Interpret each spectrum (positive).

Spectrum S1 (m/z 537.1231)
++++ (over 60%):
361.090 [C18H17O8+]
++ (5 to 25%):
362.094; 346.067; 331.043 [C16H11O8+]
+ (up to 5%):
328.056
What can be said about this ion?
C24H25O14+; most likely C24H24O14 as [M+H]+. No structure assigned. Class: Flavonoids. Confidence 0.98. Elutes at 4.4 min.

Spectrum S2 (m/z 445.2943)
++++ (over 60%):
427.281 [C27H39O4+ loss of H2O]; 371.221 [C23H31O4+ loss of C4H10O]; 331.226 [C21H31O3+]; 301.179 [C19H25O3+]
+++ (25 to 60%):
409.274; 372.223; 313.214 [C21H29O2+]; 283.168 [C19H23O2+]; 255.171 [C18H23O+]; 249.147 [C15H21O3+]
Annotation?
Composition C27H41O5+; not identified further. Confidence 1.00. Elutes at 3.9 min.
Possible structures (probability): Ecdysterone, CC(C)(O)CCC(O)C(C)(O)C1CCC2(O)C3=CC(=O)C4CC(O)C(O)CC4(C)C3CCC12C as [M+H-2H2O]+ (0.30); 9(11)-Dehydromanogenin, CC1CCC2(OC1)OC1CC3C4CCC5CC(O)C(O)CC5(C)C4=CC(=O)C3(C)C1C2C as [M+H]+ (0.18); CC1CCC2(OC1)OC1CC3C4=CC(=O)C5CC(O)C(O)CC5(C)C4CCC3(C)C1C2C as [M+H]+ (in silico) (0.04); shidasterone, CC1(C)CCC(C(C)(O)C2CCC3(O)C4=CC(=O)C5CC(O)C(O)CC5(C)C4CCC23C)O1 as [M+H-H2O]+ (0.04); something else (0.44)

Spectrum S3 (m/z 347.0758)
++++ (over 60%):
347.075 [precursor]; 331.044 [C16H11O8+ loss of CH4]; 314.041; 289.033 [C14H9O7+ loss of C3H6O]
+++ (25 to 60%):
332.051; 317.027 [C15H9O8+ loss of C2H6]; 297.038 [C16H9O6+ loss of CH6O2]
++ (5 to 25%):
315.047; 286.046; 269.043 [C15H9O5+ loss of C2H6O3]
What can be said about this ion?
C17H14O8, seen as [M+H]+. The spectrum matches Axillarin, COc1c(O)cc2oc(-c3ccc(O)c(O)c3)c(OC)c(=O)c2c1O (MSI level 2). (Phenylpropanoids and polyketides > Flavonoids). Elutes at 4.7 min.

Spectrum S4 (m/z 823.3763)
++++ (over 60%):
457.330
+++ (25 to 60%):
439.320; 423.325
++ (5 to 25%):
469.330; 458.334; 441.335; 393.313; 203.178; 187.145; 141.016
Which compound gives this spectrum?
Unknown. Elutes at 5.0 min.

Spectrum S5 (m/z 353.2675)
++++ (over 60%):
261.219 [C18H29O+ loss of C3H8O3]; 95.084 [C7H11+]
+++ (25 to 60%):
149.131 [C11H17+]; 145.099 [C11H13+]; 135.114 [C10H15+]; 131.082 [C10H11+]; 121.098 [C9H13+]; 109.099 [C8H13+]; 107.084 [C8H11+]; 93.068 [C7H9+]
Annotation?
Composition C21H37O4+; not identified further. Confidence 1.00. Elutes at 6.4 min.

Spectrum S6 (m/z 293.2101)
++++ (over 60%):
149.094 [C10H13O+]
+++ (25 to 60%):
107.084 [C8H11+]; 107.047 [C7H7O+]; 105.068 [C8H9+]; 93.068 [C7H9+]; 79.053 [C6H7+]
++ (5 to 25%):
133.099 [C10H13+]; 131.084 [C10H11+]; 121.099 [C9H13+]; 91.053 [C7H7+]
Best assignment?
C18H29O3+; most likely C18H28O3 as [M+H]+. No structure assigned. Confidence 0.74. Elutes at 6.9 min.

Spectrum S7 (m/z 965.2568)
++++ (over 60%):
339.106 [C16H19O8+]; 333.059; 177.053 [C10H9O3+]
++ (5 to 25%):
347.072 [C17H15O8+]; 340.109; 334.062; 321.096; 195.063 [C10H11O4+]; 178.056; 163.038 [C9H7O3+]
Annotation?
Composition C43H49O25+; not identified further. Class: Flavonoids. Confidence 0.98. Elutes at 3.9 min.

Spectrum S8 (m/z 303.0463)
++++ (over 60%):
147.042
+++ (25 to 60%):
157.008 [C4H6NaO5+]; 119.047
++ (5 to 25%):
169.024 [C9H6NaO2+]; 148.045; 120.051; 91.052
+ (up to 5%):
143.116; 86.096
What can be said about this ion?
C13H12NaO7+; most likely C13H12O7 as [M+Na]+. No structure assigned. Class: Cinnamic acids and derivatives. Confidence 0.99. Elutes at 3.6 min.
Possible structures for C13H12O7 [M+Na]+ (probability): 2-(p-coumaroyl)malic acid, O=C(O)CC(OC(=O)C=Cc1ccc(O)cc1)C(=O)O (0.49); O=C(O)CC(O)C(=O)OC(=O)C=Cc1ccc(O)cc1 (0.05); something else (0.46)

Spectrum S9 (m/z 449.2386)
++++ (over 60%):
173.090 [C7H13N2O3+]; 136.074 [C8H10NO+]
+++ (25 to 60%):
249.158 [C14H21N2O2+]; 116.069 [C5H10NO2+]
++ (5 to 25%):
277.151 [C15H21N2O3+]; 178.057; 177.053 [C10H9O3+]; 174.092; 137.077; 86.095 [C5H12N+]
Which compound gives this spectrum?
C22H33N4O6+; most likely C22H32N4O6 as [M+H]+. No structure assigned. Confidence 0.99. Elutes at 3.2 min.
Possible structures for C22H32N4O6 [M+H]+ (probability): CC(C)CC(NC(=O)C(N)Cc1ccc(O)cc1)C(=O)NCC(=O)N1CCCC1C(=O)O (in silico) (0.07); CCC(C)C(NC(=O)C(N)Cc1ccc(O)cc1)C(=O)NCC(=O)N1CCCC1C(=O)O (in silico) (0.03); something else (0.90)

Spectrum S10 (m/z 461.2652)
++++ (over 60%):
335.257 [C21H35O3+]
+++ (25 to 60%):
183.039 [C5H12O5P+]; 155.010; 127.013 [C2H8O4P+]; 98.982 [H4O4P+]
++ (5 to 25%):
336.257; 201.052; 121.097; 119.085 [C9H11+]; 95.086 [C7H11+]
What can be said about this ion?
C23H42O7P+; most likely C23H41O7P as [M+H]+. No structure assigned. Class: Glycerophospholipids. Confidence 0.99. Elutes at 7.1 min.
Possible structures for C23H41O7P [M+H]+ (probability): CCC=CCC=CCC=CCCCCCCCC(=O)OCC(O)COP(=O)(O)OCC (0.44); CCC=CCC=CCC=CCCCCCCCC(=O)OC(CO)COP(=O)(O)OCC (in silico) (0.04); something else (0.52)

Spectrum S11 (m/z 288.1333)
++++ (over 60%):
177.053 [C10H9O3+]; 145.027 [C9H5O2+]
++ (5 to 25%):
178.057; 149.057 [C9H9O2+]; 146.031; 117.031 [C8H5O+]; 112.089
+ (up to 5%):
95.058 [C5H7N2+]; 89.038
Identity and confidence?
Composition C15H18N3O3+; not identified further. Confidence 0.99. Elutes at 2.6 min.

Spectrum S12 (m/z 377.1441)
++++ (over 60%):
243.086
+++ (25 to 60%):
377.146
++ (5 to 25%):
244.090; 216.076; 200.078 [C11H10N3O+]; 198.064 [C11H8N3O+]; 172.085 [C10H10N3+]; 120.080
+ (up to 5%):
129.099
Which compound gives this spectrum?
Level 3: C17H20N4O6 | [M+H]+ | Riboflavin or isomer | Cc1cc2nc3c(O)nc(=O)nc-3n(CC(O)C(O)C(O)CO)c2cc1C. Elutes at 3.3 min.

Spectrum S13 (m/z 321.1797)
++++ (over 60%):
120.078 [C8H10N+]
+++ (25 to 60%):
166.085 [C9H12NO2+]; 128.105 [C7H14NO+]; 86.095 [C5H12N+]
++ (5 to 25%):
156.101 [C8H14NO2+]; 121.082
+ (up to 5%):
167.089; 131.047 [C9H7O+]; 107.050; 103.052 [C8H7+]
Which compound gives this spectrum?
C17H25N2O4+; most likely C17H24N2O4 as [M+H]+. No structure assigned. Class: Carboxylic acids and derivatives. Confidence 0.99. Elutes at 4.5 min.
Possible structures for C17H24N2O4 [M+H]+ (probability): CC(=O)NC(CC(C)C)C(=O)NC(Cc1ccccc1)C(=O)O (0.20); CCC(C)C(NC(C)=O)C(=O)NC(Cc1ccccc1)C(=O)O (in silico) (0.16); something else (0.64)

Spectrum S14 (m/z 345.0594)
++++ (over 60%):
330.036
+++ (25 to 60%):
345.059 [precursor]
++ (5 to 25%):
331.039; 329.028 [C16H9O8+ loss of CH4]; 302.040; 273.038 [C14H9O6+ loss of C3H4O2]
+ (up to 5%):
301.033; 256.035; 137.021 [C7H5O3+]
Which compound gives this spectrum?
C17H13O8+; most likely C17H12O8 as [M+H]+. No structure assigned. Confidence 0.95. Elutes at 5.3 min.

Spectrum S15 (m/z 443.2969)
++++ (over 60%):
443.297 [precursor]
+++ (25 to 60%):
271.175; 175.117 [C6H15N4O2+]; 86.095 [C5H12N+]
++ (5 to 25%):
288.200 [C12H26N5O3+]; 158.090 [C6H12N3O2+]; 156.109; 128.105 [C7H14NO+]; 116.069 [C5H10NO2+]
+ (up to 5%):
130.096 [C5H12N3O+]
Best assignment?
C20H39N6O5+; most likely C20H38N6O5 as [M+H]+. No structure assigned. Class: Polypeptides. Confidence 0.98. Elutes at 3.5 min.
Possible structures for C20H38N6O5 [M+H]+ (probability): Leupeptin acid, CC(=O)NC(CC(C)C)C(=O)NC(CC(C)C)C(=O)NC(CCCN=C(N)N)C(=O)O (0.19); CCC(C)C(NC(C)=O)C(=O)NC(CC(C)C)C(=O)NC(CCCN=C(N)N)C(=O)O (in silico) (0.07); something else (0.74)

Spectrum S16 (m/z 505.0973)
++++ (over 60%):
329.064 [C17H13O7+]
++ (5 to 25%):
330.067; 314.041
+ (up to 5%):
505.097 [precursor]
Which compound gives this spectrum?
C23H21O13+; most likely C23H20O13 as [M+H]+. No structure assigned. Confidence 1.00. Elutes at 4.7 min.

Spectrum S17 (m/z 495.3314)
++++ (over 60%):
357.205; 329.209; 219.137 [C14H19O2+]; 179.141 [C12H19O+]; 145.099 [C11H13+]
+++ (25 to 60%):
459.310 [C28H43O5+ loss of 2 H2O]; 371.220; 339.194; 311.200 [C14H31O7+]; 173.094 [C12H13O+]
Annotation?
[M+H]+ of C28H46O7; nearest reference CC(CC(O)C(C)(O)C1CCC2(O)C3=C(CCC12C)C1(C)CC(O)C(O)CC1C(=O)C3)C(C)(C)O, or a close isomer. Elutes at 4.1 min.

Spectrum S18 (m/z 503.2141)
++++ (over 60%):
193.096 [C10H13N2O2+]; 136.073 [C8H10NO+]
+++ (25 to 60%):
221.093 [C16H13O+]; 182.079 [C9H12NO3+]; 147.042 [C9H7O2+]
++ (5 to 25%):
322.138; 283.127; 265.116 [C13H17N2O4+]; 237.120 [C12H17N2O3+]; 165.054 [C9H9O3+]
What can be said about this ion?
C24H31N4O8+; most likely C24H30N4O8 as [M+H]+. No structure assigned. Class: Polypeptides. Confidence 0.97. Elutes at 2.9 min.
Possible structures for C24H30N4O8 [M+H]+ (probability): CC(O)C(NC(=O)C(Cc1ccc(O)cc1)NC(=O)CN)C(=O)NC(Cc1ccc(O)cc1)C(=O)O (in silico) (0.22); something else (0.78)

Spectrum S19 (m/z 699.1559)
++++ (over 60%):
347.075
+++ (25 to 60%):
260.067
++ (5 to 25%):
348.079; 261.071; 177.053 [C10H9O3+]
+ (up to 5%):
353.087; 349.079; 335.075; 332.054; 289.066
Best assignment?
Composition C33H31O17+; not identified further. Class: Flavonoids. Confidence 0.94. Elutes at 5.1 min.

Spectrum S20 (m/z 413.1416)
++++ (over 60%):
162.039; 136.060
++ (5 to 25%):
282.098; 281.100; 129.101
+ (up to 5%):
163.038 [C9H7O3+]
What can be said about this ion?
C15H20N6O8, seen as [M+H]+. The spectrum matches N6-Threonylcarbamoyladenosine, OCC1OC(n2cnc3c(NC(=O)NC(C(=O)O)C(C)O)ncnc32)C(O)C1O (MSI level 2). Class: Nucleosides, nucleotides, and analogues / Purine nucleosides. Elutes at 2.5 min.

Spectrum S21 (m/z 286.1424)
++++ (over 60%):
201.053 [C12H9O3+ (piece *C(=O)C=CC=Cc1ccc2c(c1)OCO2)]
+++ (25 to 60%):
135.042 [C8H7O2+]; 115.052 [C9H7+]
++ (5 to 25%):
286.144 [precursor]; 202.058; 173.058 [C11H9O2+ (piece *C=CC=Cc1ccc2c(c1)OCO2)]; 171.041 [C11H7O2+]; 159.042 [C10H7O2+]; 143.048 [C10H7O+]; 112.075 [C6H10NO+ (piece *C(=O)N1CCCCC1)]
Best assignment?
Neutral formula C17H19NO3 ([M+H]+); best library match Piperine, SMILES O=C(C=CC=Cc1ccc2c(c1)OCO2)N1CCCCC1. (Alkaloids and derivatives). Elutes at 6.0 min.

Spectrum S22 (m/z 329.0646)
++++ (over 60%):
314.041
+++ (25 to 60%):
329.065 [precursor]
++ (5 to 25%):
315.043; 313.036; 286.043; 285.039 [C15H9O6+ loss of C2H4O]; 257.044 [C14H9O5+ loss of C3H4O2]; 240.043; 121.028 [C7H5O2+]
+ (up to 5%):
258.047
Best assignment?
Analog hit: Jaranol | COc1cc(O)c2c(=O)c(OC)c(-c3ccc(O)cc3)oc2c1 | [M+H]+ | delta +13.9793 | +O -H2. That gives C17H12O7 ([M+H]+). Reads as CH2 oxidized to a carbonyl. Treat the relationship as a lead only. Elutes at 5.7 min.

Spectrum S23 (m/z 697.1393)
++++ (over 60%):
345.059
+++ (25 to 60%):
260.066
++ (5 to 25%):
346.063; 330.035; 261.071; 177.053 [C10H9O3+]
+ (up to 5%):
353.083 [C16H17O9+]
Annotation?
Composition C33H29O17+; not identified further. Confidence 0.94. Elutes at 5.4 min.

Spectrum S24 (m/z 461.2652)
++++ (over 60%):
335.258 [C21H35O3+]
++ (5 to 25%):
336.260; 261.219 [C18H29O+]; 183.036; 135.116 [C10H15+]; 127.014 [C2H8O4P+]; 121.097; 98.985; 95.084 [C7H11+]; 81.067
What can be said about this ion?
C23H42O7P+; most likely C23H41O7P as [M+H]+. No structure assigned. Confidence 0.98. Elutes at 7.0 min.
Possible structures for C23H41O7P [M+H]+ (probability): CCC=CCC=CCC=CCCCCCCCC(=O)OCC(O)COP(=O)(O)OCC (0.44); CCC=CCC=CCC=CCCCCCCCC(=O)OC(CO)COP(=O)(O)OCC (in silico) (0.04); something else (0.52)

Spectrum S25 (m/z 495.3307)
++++ (over 60%):
457.294; 357.204; 329.210; 219.136 [C14H19O2+]; 179.141 [C12H19O+]; 177.125 [C12H17O+]; 145.099 [C11H13+]
+++ (25 to 60%):
459.309 [C28H43O5+ loss of 2 H2O]; 311.198; 137.095 [C9H13O+]
Annotation?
Composition C28H47O7+; not identified further. Confidence 0.99. Elutes at 4.1 min.
Possible structures for C28H46O7 [M+H]+ (probability): Makisteron-A, CC(CC(O)C(C)(O)C1CCC2(O)C3=CC(=O)C4CC(O)C(O)CC4(C)C3CCC12C)C(C)(C)O (0.11); CC(C)C(C)(O)CC(O)C(C)(O)C1CCC2(O)C3=C(CCC12C)C1(C)CC(O)C(O)CC1C(=O)C3 (0.07); makisterone B, CC(CO)C(C)CC(O)C(C)(O)C1CCC2(O)C3=CC(=O)C4CC(O)C(O)CC4(C)C3CCC12C (0.04); CC(CO)CC(C)C(O)C(C)(O)C1CCC2(O)C3=CC(=O)C4CC(O)C(O)CC4(C)C3CCC12C (0.04); something else (0.74)

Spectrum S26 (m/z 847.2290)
++++ (over 60%):
177.053 [C10H9O3+]
+++ (25 to 60%):
347.075
++ (5 to 25%):
348.077; 339.107 [C16H19O8+]; 321.096; 178.056; 145.027 [C9H5O2+]
+ (up to 5%):
340.109; 195.063; 127.038
Which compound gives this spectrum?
Composition C39H43O21+; not identified further. Class: Flavonoids. Confidence 0.99. Elutes at 4.3 min.

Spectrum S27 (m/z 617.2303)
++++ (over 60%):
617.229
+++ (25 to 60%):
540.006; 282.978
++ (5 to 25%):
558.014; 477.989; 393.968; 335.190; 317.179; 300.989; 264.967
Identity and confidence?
Unassigned. Elutes at 6.4 min.

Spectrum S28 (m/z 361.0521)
++++ (over 60%):
147.042 [C9H7O2+]
++ (5 to 25%):
215.014; 169.024 [C9H6NaO2+]; 148.045; 119.048 [C8H7O+]
+ (up to 5%):
98.975
Annotation?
C15H14NaO9+; most likely C15H14O9 as [M+Na]+. No structure assigned. Confidence 1.00. Elutes at 3.8 min.
Possible structures for C15H14O9 [M+Na]+ (probability): 2-O-acetyl-trans-coutaric acid, CC(=O)OC(C(=O)O)C(OC(=O)C=Cc1ccc(O)cc1)C(=O)O (0.10); O=C(O)CC(C(=O)O)C(OC(=O)C=Cc1ccc(O)cc1)C(=O)O (0.07); O=C(O)CC(CC(=O)O)(OC(=O)C=Cc1ccc(O)cc1)C(=O)O (in silico) (0.04); something else (0.79)

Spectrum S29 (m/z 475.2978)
++++ (over 60%):
363.172 [C20H28O4P+]; 307.107 [C16H20O4P+]; 251.045
++ (5 to 25%):
419.235 [C24H36O4P+ loss of C4H8]; 364.173; 308.113; 252.048
Identity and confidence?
C28H44O4P+; most likely C28H43O4P as [M+H]+. No structure assigned. Confidence 0.90. Elutes at 8.2 min.
Possible structures for C28H43O4P [M+H]+ (probability): bis(2,4-ditert-butylphenyl) hydrogen phosphate, CC(C)(C)c1ccc(OP(=O)(O)Oc2ccc(C(C)(C)C)cc2C(C)(C)C)c(C(C)(C)C)c1 (0.30); bis(2,6-ditert-butylphenyl) hydrogen phosphate, CC(C)(C)c1cccc(C(C)(C)C)c1OP(=O)(O)Oc1c(C(C)(C)C)cccc1C(C)(C)C (0.07); CC(C)(C)CC(C)(C)c1ccc(OP(=O)(O)Oc2ccc(C(C)(C)CC(C)(C)C)cc2)cc1 (0.04); bis(3,5-ditert-butylphenyl) hydrogen phosphate, CC(C)(C)c1cc(OP(=O)(O)Oc2cc(C(C)(C)C)cc(C(C)(C)C)c2)cc(C(C)(C)C)c1 (0.03); something else (0.56)

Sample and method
Source given for the study: food metagenome
Acquired on: maXis
Study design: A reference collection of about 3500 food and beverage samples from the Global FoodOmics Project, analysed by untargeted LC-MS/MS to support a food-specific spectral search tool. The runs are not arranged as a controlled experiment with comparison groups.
This injection: method: C18 RP-UHPLC, Bruker maXis Impact Q-TOF, positive mode LC-MS/MS; material: food and beverage; extract: ethanol
Data set: Global Foodomics dataset 3500
Accession: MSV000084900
